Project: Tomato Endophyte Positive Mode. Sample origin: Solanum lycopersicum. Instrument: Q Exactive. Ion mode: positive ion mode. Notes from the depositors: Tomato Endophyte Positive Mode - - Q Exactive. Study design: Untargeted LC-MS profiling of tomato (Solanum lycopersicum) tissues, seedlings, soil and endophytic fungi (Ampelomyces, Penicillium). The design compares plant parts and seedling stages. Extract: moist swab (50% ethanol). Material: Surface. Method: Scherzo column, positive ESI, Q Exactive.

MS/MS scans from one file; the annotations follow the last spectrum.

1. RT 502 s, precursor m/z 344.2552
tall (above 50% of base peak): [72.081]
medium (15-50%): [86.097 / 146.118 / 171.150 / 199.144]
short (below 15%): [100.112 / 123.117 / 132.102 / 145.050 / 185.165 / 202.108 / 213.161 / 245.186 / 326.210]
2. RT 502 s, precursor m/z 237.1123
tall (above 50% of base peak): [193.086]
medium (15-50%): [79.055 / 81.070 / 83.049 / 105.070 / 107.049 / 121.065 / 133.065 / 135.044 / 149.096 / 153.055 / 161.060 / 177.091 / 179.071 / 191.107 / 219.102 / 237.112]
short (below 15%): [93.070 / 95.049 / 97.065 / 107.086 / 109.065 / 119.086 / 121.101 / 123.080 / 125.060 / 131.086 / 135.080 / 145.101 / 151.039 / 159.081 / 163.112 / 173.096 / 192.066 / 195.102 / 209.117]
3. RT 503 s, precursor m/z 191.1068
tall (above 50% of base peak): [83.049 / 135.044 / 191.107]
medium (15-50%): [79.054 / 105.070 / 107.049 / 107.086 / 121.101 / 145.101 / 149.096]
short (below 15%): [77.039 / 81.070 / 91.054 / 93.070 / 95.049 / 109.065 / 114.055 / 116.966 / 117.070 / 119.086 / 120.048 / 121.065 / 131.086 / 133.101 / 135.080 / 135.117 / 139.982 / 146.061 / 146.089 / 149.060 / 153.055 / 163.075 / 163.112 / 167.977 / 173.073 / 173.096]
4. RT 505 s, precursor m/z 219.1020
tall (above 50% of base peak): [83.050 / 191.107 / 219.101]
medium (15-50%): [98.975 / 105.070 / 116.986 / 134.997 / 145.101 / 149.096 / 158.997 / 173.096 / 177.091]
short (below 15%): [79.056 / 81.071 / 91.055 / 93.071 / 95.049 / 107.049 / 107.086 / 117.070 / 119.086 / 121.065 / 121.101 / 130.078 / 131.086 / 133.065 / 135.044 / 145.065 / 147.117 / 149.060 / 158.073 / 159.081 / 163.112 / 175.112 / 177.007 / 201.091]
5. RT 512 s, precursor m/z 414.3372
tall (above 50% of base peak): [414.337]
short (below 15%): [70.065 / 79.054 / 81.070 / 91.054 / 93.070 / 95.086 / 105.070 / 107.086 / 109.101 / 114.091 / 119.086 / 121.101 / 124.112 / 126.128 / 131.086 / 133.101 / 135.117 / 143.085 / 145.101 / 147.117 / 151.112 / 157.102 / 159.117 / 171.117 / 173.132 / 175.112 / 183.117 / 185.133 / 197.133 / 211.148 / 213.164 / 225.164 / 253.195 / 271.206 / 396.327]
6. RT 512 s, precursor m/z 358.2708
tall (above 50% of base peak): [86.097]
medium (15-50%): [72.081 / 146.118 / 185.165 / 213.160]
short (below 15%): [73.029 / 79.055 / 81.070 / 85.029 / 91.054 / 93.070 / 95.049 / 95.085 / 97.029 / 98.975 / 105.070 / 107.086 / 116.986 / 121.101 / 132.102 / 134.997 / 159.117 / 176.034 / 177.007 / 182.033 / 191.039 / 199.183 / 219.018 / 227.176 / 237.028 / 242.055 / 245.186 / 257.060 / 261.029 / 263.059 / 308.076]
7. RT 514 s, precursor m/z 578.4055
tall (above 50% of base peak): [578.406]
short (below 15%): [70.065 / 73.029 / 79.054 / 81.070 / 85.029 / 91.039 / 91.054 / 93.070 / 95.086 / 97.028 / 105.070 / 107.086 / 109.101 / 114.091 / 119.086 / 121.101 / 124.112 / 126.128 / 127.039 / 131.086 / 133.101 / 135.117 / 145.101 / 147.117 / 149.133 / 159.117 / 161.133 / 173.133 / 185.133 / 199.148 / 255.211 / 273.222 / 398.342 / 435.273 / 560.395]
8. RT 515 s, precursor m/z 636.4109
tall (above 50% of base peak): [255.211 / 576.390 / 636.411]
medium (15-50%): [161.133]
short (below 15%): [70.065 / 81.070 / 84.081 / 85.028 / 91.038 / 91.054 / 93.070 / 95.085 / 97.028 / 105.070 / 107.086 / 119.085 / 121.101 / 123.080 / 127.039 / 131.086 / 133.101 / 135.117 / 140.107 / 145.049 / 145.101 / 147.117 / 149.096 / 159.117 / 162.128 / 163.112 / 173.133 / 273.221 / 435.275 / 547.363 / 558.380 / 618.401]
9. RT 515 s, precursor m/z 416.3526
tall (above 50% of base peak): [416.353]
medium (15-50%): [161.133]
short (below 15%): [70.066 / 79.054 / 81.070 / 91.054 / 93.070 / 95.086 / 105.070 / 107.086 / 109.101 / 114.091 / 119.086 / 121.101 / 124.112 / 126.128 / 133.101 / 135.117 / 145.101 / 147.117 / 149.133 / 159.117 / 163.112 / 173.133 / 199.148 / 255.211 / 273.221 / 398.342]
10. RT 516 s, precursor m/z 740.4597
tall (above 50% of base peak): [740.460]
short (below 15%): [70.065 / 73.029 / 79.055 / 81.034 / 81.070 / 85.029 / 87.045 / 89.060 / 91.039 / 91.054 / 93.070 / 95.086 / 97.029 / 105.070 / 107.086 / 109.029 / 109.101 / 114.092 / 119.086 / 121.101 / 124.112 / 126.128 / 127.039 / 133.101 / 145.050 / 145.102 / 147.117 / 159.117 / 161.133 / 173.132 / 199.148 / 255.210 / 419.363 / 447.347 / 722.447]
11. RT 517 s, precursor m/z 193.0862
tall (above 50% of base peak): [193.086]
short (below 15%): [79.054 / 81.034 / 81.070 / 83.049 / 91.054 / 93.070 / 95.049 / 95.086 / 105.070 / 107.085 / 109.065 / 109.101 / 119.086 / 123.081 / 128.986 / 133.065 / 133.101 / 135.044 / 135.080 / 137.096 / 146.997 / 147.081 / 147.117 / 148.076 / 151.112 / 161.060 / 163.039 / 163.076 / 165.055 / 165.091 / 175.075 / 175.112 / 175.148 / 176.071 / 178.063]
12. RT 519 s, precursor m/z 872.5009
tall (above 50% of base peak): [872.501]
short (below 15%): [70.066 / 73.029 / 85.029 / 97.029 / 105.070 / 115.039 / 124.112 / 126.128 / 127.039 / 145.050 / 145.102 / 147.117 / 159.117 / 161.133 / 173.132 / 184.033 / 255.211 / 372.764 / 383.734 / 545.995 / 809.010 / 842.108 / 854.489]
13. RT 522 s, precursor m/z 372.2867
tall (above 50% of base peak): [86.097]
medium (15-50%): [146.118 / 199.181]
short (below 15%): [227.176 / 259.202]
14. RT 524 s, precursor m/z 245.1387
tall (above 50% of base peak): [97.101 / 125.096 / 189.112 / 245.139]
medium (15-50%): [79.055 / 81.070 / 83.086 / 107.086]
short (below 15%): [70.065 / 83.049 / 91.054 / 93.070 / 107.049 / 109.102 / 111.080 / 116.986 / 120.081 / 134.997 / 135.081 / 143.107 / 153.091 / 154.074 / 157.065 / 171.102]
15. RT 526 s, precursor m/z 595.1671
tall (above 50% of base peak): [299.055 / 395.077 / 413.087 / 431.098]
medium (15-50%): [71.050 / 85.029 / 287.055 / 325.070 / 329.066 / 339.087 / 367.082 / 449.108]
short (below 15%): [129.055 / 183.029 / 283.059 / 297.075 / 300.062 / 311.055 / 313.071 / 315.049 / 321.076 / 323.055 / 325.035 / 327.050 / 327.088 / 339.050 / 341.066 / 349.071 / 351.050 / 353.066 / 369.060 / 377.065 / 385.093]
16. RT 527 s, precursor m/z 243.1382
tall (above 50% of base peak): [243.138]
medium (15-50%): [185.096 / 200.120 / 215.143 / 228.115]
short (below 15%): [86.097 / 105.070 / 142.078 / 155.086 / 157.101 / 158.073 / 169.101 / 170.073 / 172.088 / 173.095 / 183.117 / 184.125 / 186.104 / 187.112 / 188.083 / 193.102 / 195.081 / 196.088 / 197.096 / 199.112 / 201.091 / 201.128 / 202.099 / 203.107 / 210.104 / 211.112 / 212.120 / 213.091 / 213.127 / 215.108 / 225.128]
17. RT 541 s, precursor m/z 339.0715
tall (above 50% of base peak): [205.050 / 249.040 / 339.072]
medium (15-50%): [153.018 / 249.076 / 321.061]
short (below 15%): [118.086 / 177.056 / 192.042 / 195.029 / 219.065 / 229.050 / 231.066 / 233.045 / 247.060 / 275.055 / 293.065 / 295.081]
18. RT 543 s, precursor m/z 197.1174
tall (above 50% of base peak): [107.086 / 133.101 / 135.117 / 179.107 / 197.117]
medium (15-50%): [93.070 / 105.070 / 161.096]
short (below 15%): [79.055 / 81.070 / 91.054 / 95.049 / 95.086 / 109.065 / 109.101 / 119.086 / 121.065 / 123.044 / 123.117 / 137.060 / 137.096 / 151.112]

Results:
1 (344.2552): C17H34N3O4+; most likely C17H33N3O4 as [M+H]+. No structure assigned. Likely class: Polypeptides.
Annotated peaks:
- 72.081: C4H10N+
- 86.097: C5H12N+
- 146.118: C7H16NO2+
- 171.150: C9H19N2O+
- 185.165: C10H21N2O+
- 199.144: C10H19N2O2+
- 213.161: C11H21N2O2+
- 245.186: C12H25N2O3+
Possible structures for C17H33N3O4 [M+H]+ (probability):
- CCC(C)C(NC(=O)C(NC(=O)C(N)C(C)C)C(C)C)C(=O)OC (in silico) (10%)
- none of these (90%)
2 (237.1123): The ion is C13H17O4+.
Annotated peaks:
- 79.055: C6H7+
- 81.070: C6H9+
- 83.049: C5H7O+
- 93.070: C7H9+
- 95.049: C6H7O+
- 97.065: C6H9O+
- 105.070: C8H9+
- 107.049: C7H7O+
- 107.086: C8H11+
- 109.065: C7H9O+
- 119.086: C9H11+
- 121.065: C8H9O+
- 121.101: C9H13+
- 123.080: C8H11O+
- 125.060: C7H9O2+
- 131.086: C10H11+
- 133.065: C9H9O+
- 135.044: C8H7O2+
- 135.080: C9H11O+
- 145.101: C11H13+
- 149.096: C10H13O+
- 151.039: C8H7O3+
- 153.055: C8H9O3+
- 159.081: C11H11O+
- 161.060: C10H9O2+
- 163.112: C11H15O+
- 173.096: C12H13O+
- 177.091: C11H13O2+
- 179.071: C10H11O3+
- 191.107: C12H15O2+
- 193.086: C11H13O3+
- 195.102: C11H15O3+
- 209.117: C12H17O3+
- 219.102: C13H15O3+
- 237.112: C13H17O4+ (precursor)
3 (191.1068): The ion is C12H15O2+.
Annotated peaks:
- 77.039: C6H5+
- 79.054: C6H7+
- 81.070: C6H9+
- 83.049: C5H7O+
- 91.054: C7H7+
- 93.070: C7H9+
- 95.049: C6H7O+
- 105.070: C8H9+
- 107.049: C7H7O+
- 107.086: C8H11+
- 109.065: C7H9O+
- 117.070: C9H9+
- 119.086: C9H11+
- 121.065: C8H9O+
- 121.101: C9H13+
- 131.086: C10H11+
- 133.101: C10H13+
- 135.044: C8H7O2+
- 135.080: C9H11O+
- 135.117: C10H15+
- 145.101: C11H13+
- 149.060: C9H9O2+
- 149.096: C10H13O+
- 163.075: C10H11O2+
- 163.112: C11H15O+
- 173.096: C12H13O+
- 191.107: C12H15O2+ (precursor)
4 (219.1020): The ion is C13H15O3+.
Annotated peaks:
- 95.049: C6H7O+
- 105.070: C8H9+
- 107.049: C7H7O+
- 107.086: C8H11+
- 117.070: C9H9+
- 119.086: C9H11+
- 121.065: C8H9O+
- 121.101: C9H13+
- 131.086: C10H11+
- 133.065: C9H9O+
- 135.044: C8H7O2+
- 145.065: C10H9O+
- 145.101: C11H13+
- 147.117: C11H15+
- 149.060: C9H9O2+
- 149.096: C10H13O+
- 159.081: C11H11O+
- 163.112: C11H15O+
- 173.096: C12H13O+
- 175.112: C12H15O+
- 177.091: C11H13O2+
- 191.107: C12H15O2+
- 201.091: C13H13O2+
- 219.101: C13H15O3+ (precursor)
Possible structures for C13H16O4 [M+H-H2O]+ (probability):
- CC1(C)CC(=O)C2=C(C1)OC1(C)OC(=O)CC21 (7%)
- CC1(C)CC(=O)C2=C(C1)OC1OC(=O)CC21C (7%)
- Waol A FD-211, CC=CC1OC2C(=CC1O)C(=O)OC2C=CC (3%)
- none of these (83%)
5 (414.3372): Neutral formula C27H43NO2 ([M+H]+); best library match Solasodine, SMILES CC1CCC2(NC1)OC1CC3C4CC=C5CC(O)CCC5(C)C4CCC3(C)C1C2C. (Lipids and lipid-like molecules > Steroids and steroid derivatives).
Annotated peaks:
- 70.065: C4H8N+
- 79.054: C6H7+
- 81.070: C6H9+
- 93.070: C7H9+
- 95.086: C7H11+
- 105.070: C8H9+
- 107.086: C8H11+
- 109.101: C8H13+
- 114.091: C6H12NO+
- 119.086: C9H11+
- 121.101: C9H13+
- 124.112: C8H14N+
- 126.128: C8H16N+
- 131.086: C10H11+
- 133.101: C10H13+
- 135.117: C10H15+
- 143.085: C11H11+
- 145.101: C11H13+
- 147.117: C11H15+
- 151.112: C10H15O+
- 157.102: C12H13+
- 159.117: C12H15+
- 171.117: C13H15+
- 173.132: C13H17+
- 175.112: C12H15O+
- 183.117: C14H15+
- 185.133: C14H17+
- 197.133: C15H17+
- 211.148: C16H19+
- 213.164: C16H21+
- 225.164: C17H21+
- 253.195: C19H25+
- 271.206: C19H27O+
- 396.327: C27H42NO+
- 414.337: C27H44NO2+ (precursor)
6 (358.2708): C18H36N3O4+; most likely C18H35N3O4 as [M+H]+. No structure assigned. Likely class: Polypeptides.
Annotated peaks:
- 72.081: C4H10N+
- 85.029: C4H5O2+
- 86.097: C5H12N+
- 97.029: C5H5O2+
- 146.118: C7H16NO2+
- 185.165: C10H21N2O+
- 213.160: C11H21N2O2+
- 245.186: C12H25N2O3+
7 (578.4055): The ion is C33H56NO7+. Likely class: Steroids and steroid derivatives.
Annotated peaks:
- 70.065: C4H8N+
- 73.029: C3H5O2+
- 79.054: C6H7+
- 81.070: C6H9+
- 85.029: C4H5O2+
- 91.039: C3H7O3+
- 91.054: C7H7+
- 93.070: C7H9+
- 95.086: C7H11+
- 97.028: C5H5O2+
- 105.070: C8H9+
- 107.086: C8H11+
- 109.101: C8H13+
- 114.091: C6H12NO+
- 119.086: C9H11+
- 121.101: C9H13+
- 124.112: C8H14N+
- 126.128: C8H16N+
- 127.039: C6H7O3+
- 131.086: C10H11+
- 133.101: C10H13+
- 135.117: C10H15+
- 145.101: C11H13+
- 147.117: C11H15+
- 149.133: C11H17+
- 159.117: C12H15+
- 161.133: C12H17+
- 173.133: C13H17+
- 185.133: C14H17+
- 199.148: C15H19+
- 255.211: C19H27+
- 273.222: C19H29O+
- 398.342: C27H44NO+
- 435.273: C25H39O6+
- 560.395: C33H54NO6+
- 578.406: C33H56NO7+ (precursor)
8 (636.4109): C35H58NO9+; most likely C35H57NO9 as [M+H]+. No structure assigned. Likely class: Steroids and steroid derivatives.
Annotated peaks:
- 70.065: C4H8N+
- 84.081: C5H10N+
- 85.028: C4H5O2+
- 93.070: C7H9+
- 97.028: C5H5O2+
- 105.070: C8H9+
- 107.086: C8H11+
- 121.101: C9H13+
- 131.086: C10H11+
- 133.101: C10H13+
- 140.107: C8H14NO+
- 145.101: C11H13+
- 147.117: C11H15+
- 149.096: C10H13O+
- 159.117: C12H15+
- 161.133: C12H17+
- 162.128: C11H16N+
- 163.112: C11H15O+
- 173.133: C13H17+
- 255.211: C19H27+
- 273.221: C19H29O+
- 435.275: C25H39O6+
- 547.363: C32H51O7+
- 558.380: C33H52NO6+
- 576.390: C33H54NO7+
- 618.401: C35H56NO8+
- 636.411: C35H58NO9+ (precursor)
Possible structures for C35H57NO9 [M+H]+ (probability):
- CC(=O)OC1CC(C)CNC12OC1CC3C4CCC5CC(OC6OC(CO)C(O)C(O)C6O)CCC5(C)C4CCC3(C)C1C2C (in silico) (18%)
- none of these (82%)
9 (416.3526): [M+H]+ of Tomatidine (C27H45NO2); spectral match. CC1CCC2(NC1)OC1CC3C4CCC5CC(O)CCC5(C)C4CCC3(C)C1C2C. (Lipids and lipid-like molecules > Steroids and steroid derivatives).
Annotated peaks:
- 70.066: C4H8N+
- 107.086: C8H11+
- 114.091: C6H12NO+
- 124.112: C8H14N+
- 126.128: C8H16N+
- 135.117: C10H15+
- 145.101: C11H13+
- 147.117: C11H15+
- 159.117: C12H15+
- 161.133: C12H17+
- 255.211: C19H27+
- 273.221: C19H29O+
- 398.342: C27H44NO+
- 416.353: C27H46NO2+ (precursor)
10 (740.4597): C39H66NO12+; most likely C39H65NO12 as [M+H]+. No structure assigned. Likely class: Steroids and steroid derivatives.
Annotated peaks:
- 70.065: C4H8N+
- 73.029: C3H5O2+
- 79.055: C6H7+
- 81.034: C5H5O+
- 81.070: C6H9+
- 85.029: C4H5O2+
- 87.045: C4H7O2+
- 89.060: C4H9O2+
- 91.039: C3H7O3+
- 91.054: C7H7+
- 93.070: C7H9+
- 95.086: C7H11+
- 97.029: C5H5O2+
- 105.070: C8H9+
- 107.086: C8H11+
- 109.029: C6H5O2+
- 109.101: C8H13+
- 114.092: C6H12NO+
- 119.086: C9H11+
- 121.101: C9H13+
- 124.112: C8H14N+
- 126.128: C8H16N+
- 127.039: C6H7O3+
- 133.101: C10H13+
- 145.050: C6H9O4+
- 145.102: C11H13+
- 147.117: C11H15+
- 159.117: C12H15+
- 161.133: C12H17+
- 173.132: C13H17+
- 199.148: C15H19+
- 255.210: C19H27+
- 447.347: C28H47O4+
- 722.447: C39H64NO11+
- 740.460: C39H66NO12+ (precursor)
Possible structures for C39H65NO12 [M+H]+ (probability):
- gamma-Tomatine, CC1CCC2(NC1)OC1CC3C4CCC5CC(OC6OC(CO)C(OC7OC(CO)C(O)C(O)C7O)C(O)C6O)CCC5(C)C4CCC3(C)C1C2C (30%)
- CC1CCC2(NC1)OC1CC3C4CCC5CC(OC6OC(CO)C(O)C(O)C6OC6OC(CO)C(O)C(O)C6O)CCC5(C)C4CCC3(C)C1C2C (in silico) (3%)
- none of these (67%)
11 (193.0862): The ion is C11H13O3+.
Annotated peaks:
- 79.054: C6H7+
- 81.034: C5H5O+
- 81.070: C6H9+
- 83.049: C5H7O+
- 91.054: C7H7+
- 93.070: C7H9+
- 95.049: C6H7O+
- 95.086: C7H11+
- 105.070: C8H9+
- 107.085: C8H11+
- 109.065: C7H9O+
- 109.101: C8H13+
- 119.086: C9H11+
- 123.081: C8H11O+
- 133.065: C9H9O+
- 135.044: C8H7O2+
- 135.080: C9H11O+
- 137.096: C9H13O+
- 147.081: C10H11O+
- 161.060: C10H9O2+
- 163.039: C9H7O3+
- 163.076: C10H11O2+
- 165.055: C9H9O3+
- 165.091: C10H13O2+
- 175.075: C11H11O2+
- 178.063: C10H10O3+•
- 193.086: C11H13O3+ (precursor)
12 (872.5009): C44H74NO16+; most likely C44H73NO16 as [M+H]+. No structure assigned. Likely class: Steroids and steroid derivatives.
Annotated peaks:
- 70.066: C4H8N+
- 73.029: C3H5O2+
- 85.029: C4H5O2+
- 97.029: C5H5O2+
- 105.070: C8H9+
- 115.039: C5H7O3+
- 124.112: C8H14N+
- 126.128: C8H16N+
- 127.039: C6H7O3+
- 145.050: C6H9O4+
- 145.102: C11H13+
- 147.117: C11H15+
- 159.117: C12H15+
- 161.133: C12H17+
- 173.132: C13H17+
- 255.211: C19H27+
- 854.489: C44H72NO15+
- 872.501: C44H74NO16+ (precursor)
Possible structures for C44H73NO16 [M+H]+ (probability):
- CC1CCC2(NC1)OC1CC3C4CCC5CC(OC6OC(CO)C(OC7OC(CO)C(O)C(OC8OCC(O)C(O)C8O)C7O)C(O)C6O)CCC5(C)C4CCC3(C)C1C2C (9%)
- CC1CCC2(NC1)OC1CC3C4CCC5CC(OC6OC(CO)C(OC7OC(CO)C(O)C(O)C7OC7OCC(O)C(O)C7O)C(O)C6O)CCC5(C)C4CCC3(C)C1C2C (5%)
- CC1CCC2(NC1)OC1CC3C4CCC5CC(OC6OC(CO)C(O)C(OC7OCC(O)C(O)C7O)C6OC6OC(CO)C(O)C(O)C6O)CCC5(C)C4CCC3(C)C1C2C (in silico) (3%)
- none of these (83%)
13 (372.2867): C19H38N3O4+; most likely C19H37N3O4 as [M+H]+. No structure assigned.
Annotated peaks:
- 86.097: C5H12N+
- 146.118: C7H16NO2+
- 199.181: C11H23N2O+
- 227.176: C12H23N2O2+
14 (245.1387): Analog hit: Diethyl 2-methyl-3-oxosuccinate | CCOC(=O)C(=O)C(C)C(=O)OCC | [M+H]+ | delta +42.0470 | +C3H6. So [M+H]+ of C12H20O5. The scaffold is a hypothesis.
Annotated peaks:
- 79.055: C6H7+
- 81.070: C6H9+
- 83.086: C6H11+
- 93.070: C7H9+
- 97.101: C7H13+
- 107.086: C8H11+
- 109.102: C8H13+
- 111.080: C7H11O+
- 125.096: C8H13O+
- 135.081: C9H11O+
- 153.091: C9H13O2+
- 171.102: C9H15O3+
- 189.112: C9H17O4+
- 245.139: C12H21O5+ (precursor)
15 (595.1671): The ion is C27H31O15+.
Annotated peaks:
- 71.050: C4H7O+
- 85.029: C4H5O2+
- 129.055: C6H9O3+
- 287.055: C15H11O6+
- 297.075: C17H13O5+
- 299.055: C16H11O6+
- 311.055: C17H11O6+
- 313.071: C17H13O6+
- 323.055: C18H11O6+
- 325.070: C18H13O6+
- 327.050: C17H11O7+
- 329.066: C17H13O7+
- 339.050: C18H11O7+
- 339.087: C19H15O6+
- 353.066: C19H13O7+
- 367.082: C20H15O7+
- 369.060: C19H13O8+
- 385.093: C20H17O8+
- 413.087: C21H17O9+
- 431.098: C21H19O10+
- 449.108: C21H21O11+
16 (243.1382): The ion is C16H19O2+.
Annotated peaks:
- 105.070: C8H9+
- 155.086: C12H11+
- 157.101: C12H13+
- 173.095: C12H13O+
- 183.117: C14H15+
- 185.096: C13H13O+
- 186.104: C13H14O+•
- 187.112: C13H15O+
- 193.102: C15H13+
- 195.081: C14H11O+
- 197.096: C14H13O+
- 199.112: C14H15O+
- 200.120: C14H16O+•
- 201.091: C13H13O2+
- 201.128: C14H17O+
- 203.107: C13H15O2+
- 211.112: C15H15O+
- 212.120: C15H16O+•
- 213.091: C14H13O2+
- 215.108: C14H15O2+
- 215.143: C15H19O+
- 225.128: C16H17O+
- 228.115: C15H16O2+•
- 243.138: C16H19O2+ (precursor)
17 (339.0715): C15H15O9+; most likely C15H14O9 as [M+H]+. No structure assigned.
Annotated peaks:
- 153.018: C7H5O4+
- 195.029: C9H7O5+
- 205.050: C11H9O4+
- 219.065: C12H11O4+
- 229.050: C13H9O4+
- 231.066: C13H11O4+
- 233.045: C12H9O5+
- 247.060: C13H11O5+
- 249.040: C12H9O6+
- 249.076: C13H13O5+
- 275.055: C14H11O6+
- 293.065: C14H13O7+
- 295.081: C14H15O7+
- 321.061: C15H13O8+
- 339.072: C15H15O9+ (precursor)
18 (197.1174): C11H16O3, seen as [M+H]+. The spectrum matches Loliolide, CC1(C)CC(O)CC2(C)OC(=O)C=C12 (MSI level 2). Class: Benzofurans.
Annotated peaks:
- 79.055: C6H7+
- 81.070: C6H9+
- 91.054: C7H7+
- 93.070: C7H9+
- 95.049: C6H7O+
- 95.086: C7H11+
- 105.070: C8H9+
- 107.086: C8H11+
- 109.065: C7H9O+
- 109.101: C8H13+
- 119.086: C9H11+
- 121.065: C8H9O+
- 123.044: C7H7O2+
- 123.117: C9H15+
- 133.101: C10H13+
- 135.117: C10H15+
- 137.060: C8H9O2+
- 137.096: C9H13O+
- 151.112: C10H15O+
- 161.096: C11H13O+
- 179.107: C11H15O2+
- 197.117: C11H17O3+ (precursor)
